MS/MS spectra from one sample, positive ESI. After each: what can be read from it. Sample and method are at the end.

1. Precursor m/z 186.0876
ion 186.0879: 1000 C7H12N3O3+ (precursor)
ion 171.1493: 31
ion 170.0563: 18 C6H8N3O3+ (loss of CH4)
ion 168.1017: 11
ion 168.0769: 42 C7H10N3O2+ (loss of H2O)
ion 168.0661: 13
ion 165.0067: 20
ion 158.0924: 89 C6H12N3O2+ (loss of CO)
ion 144.0770: 69 C5H10N3O2+ (loss of C2H2O)
ion 142.0866: 19
ion 142.0501: 77 C6H8NO3+ (loss of CH4N2)
ion 140.1072: 18
ion 140.0822: 123 C6H10N3O+ (loss of CH2O2)
ion 140.0709: 48
ion 137.0122: 11
ion 130.0502: 66 C5H8NO3+ (loss of C2H4N2)
ion 128.9510: 12
ion 128.0708: 44 C6H10NO2+ (loss of CH2N2O)
ion 126.0551: 15 C6H8NO2+ (loss of CH4N2O)
ion 117.1024: 11
ion 116.0707: 28 C5H10NO2+ (loss of C2H2N2O)
ion 115.0503: 259 C4H7N2O2+ (loss of C3H5NO)
ion 114.0663: 38 C4H8N3O+ (loss of C3H4O2)
ion 114.0551: 61 C5H8NO2+ (loss of C2H4N2O)
ion 112.0870: 16 C5H10N3+ (loss of C2H2O3)
ion 112.0758: 14 C6H10NO+ (loss of CH2N2O2)
ion 100.0757: 71 C5H10NO+ (loss of C2H2N2O2)
ion 99.0553: 31 C4H7N2O+ (loss of C3H5NO2)
ion 98.0601: 10
ion 87.0553: 73 C3H7N2O+ (loss of C4H5NO2)
ion 84.0809: 13 C5H10N+
ion 84.0445: 102 C4H6NO+
ion 72.0810: 105 C4H10N+
ion 72.0447: 28 C3H6NO+
ion 70.0654: 35 C4H8N+
ion 68.0498: 10
Call: Best ion formula, uncertain: C7H12N3O3+. Confidence 0.59. RT = 18 s

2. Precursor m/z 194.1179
ion 194.1180: 1000 C11H16NO2+ (precursor)
ion 188.9248: 14
ion 178.0866: 18 C10H12NO2+ (loss of CH4)
ion 177.0660: 17
ion 176.1074: 15 C11H14NO+ (loss of H2O)
ion 170.9732: 28
ion 168.0656: 16
ion 152.0707: 23 C8H10NO2+ (loss of C3H6)
ion 150.0914: 17 C9H12NO+ (loss of C2H4O)
ion 150.0551: 28 C8H8NO2+ (loss of C3H8)
ion 148.0795: 15
ion 141.9707: 18
ion 138.0665: 14
ion 136.0761: 15 C8H10NO+ (loss of C3H6O)
ion 134.0966: 20 C9H12N+ (loss of C2H4O2)
ion 133.0322: 14
ion 126.0551: 16 C6H8NO2+ (loss of C5H8)
ion 124.0396: 25 C6H6NO2+ (loss of C5H10)
ion 123.0919: 38
ion 122.0603: 18 C7H8NO+ (loss of C4H8O)
ion 116.0708: 97 C5H10NO2+ (loss of C6H6)
ion 110.0966: 28 C7H12N+ (loss of C4H4O2)
ion 109.0762: 99
ion 108.0809: 64 C7H10N+ (loss of C4H6O2)
ion 107.0730: 72 C7H9N+•
ion 103.0390: 17
ion 100.0758: 35 C5H10NO+ (loss of C6H6O)
ion 96.0444: 47 C5H6NO+ (loss of C6H10O)
ion 89.0598: 46
ion 87.0441: 160 C4H7O2+
ion 86.0965: 25 C5H12N+
ion 86.0601: 22 C4H8NO+
ion 84.0808: 25 C5H10N+
ion 84.0445: 18 C4H6NO+
ion 72.0810: 49 C4H10N+
ion 70.0654: 37 C4H8N+
Call: The ion is C11H16NO2+. Confidence 0.99. RT = 19 s

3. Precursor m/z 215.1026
ion 215.1026: 1000 C9H15N2O4+ (precursor)
ion 200.1287: 85
ion 199.1810: 77
ion 199.1446: 63
ion 198.0954: 69
ion 198.0766: 54 C9H12NO4+ (loss of NH3)
ion 197.0924: 798 C9H13N2O3+ (loss of H2O)
ion 181.1338: 61
ion 180.0850: 71
ion 179.0816: 726 C9H11N2O2+ (loss of 2 H2O)
ion 167.0815: 86 C8H11N2O2+ (loss of CH4O2)
ion 162.0741: 50
ion 161.0709: 445 C9H9N2O+ (loss of 3 H2O)
ion 154.1228: 160
ion 153.0659: 82 C7H9N2O2+ (loss of C2H6O2)
ion 151.0867: 132 C8H11N2O+ (loss of CH2O2 + H2O)
ion 149.0710: 77 C8H9N2O+ (loss of CH6O3)
ion 147.1130: 346
ion 142.0864: 63 C7H12NO2+ (loss of C2H3NO2)
ion 137.0712: 422 C7H9N2O+ (loss of C2H6O3)
ion 134.0603: 55 C8H8NO+ (loss of CH7NO3)
ion 133.0762: 290 C8H9N2+ (loss of CH6O4)
ion 130.0865: 525 C6H12NO2+ (loss of C3H3NO2)
ion 129.1024: 986 C6H13N2O+ (loss of C3H2O3)
ion 128.1072: 162 C7H14NO+ (loss of C2HNO3)
ion 125.0712: 42 C6H9N2O+ (loss of C3H6O3)
ion 114.0915: 48 C6H12NO+
ion 107.0604: 89 C6H7N2+
ion 106.0652: 59 C7H8N+
ion 100.0757: 53 C5H10NO+
ion 98.0965: 47 C6H12N+
ion 84.0808: 938 C5H10N+
ion 72.0810: 245 C4H10N+
ion 71.0494: 111 C4H7O+
ion 70.0654: 76 C4H8N+
ion 61.0288: 52 C2H5O2+
Call: Likely formula C9H14N2O4 ([M+H]+, ion C9H15N2O4+). Confidence 0.92. RT = 20 s.
Structure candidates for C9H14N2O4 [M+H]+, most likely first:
  1-(5-methylpyrazin-2-yl)butane-1,2,3,4-tetrol, Cc1cnc(C(O)C(O)C(O)CO)cn1: 0.06
  1-(6-methylpyrazin-2-yl)butane-1,2,3,4-tetrol, Cc1cncc(C(O)C(O)C(O)CO)n1: 0.04
  something else: 0.90

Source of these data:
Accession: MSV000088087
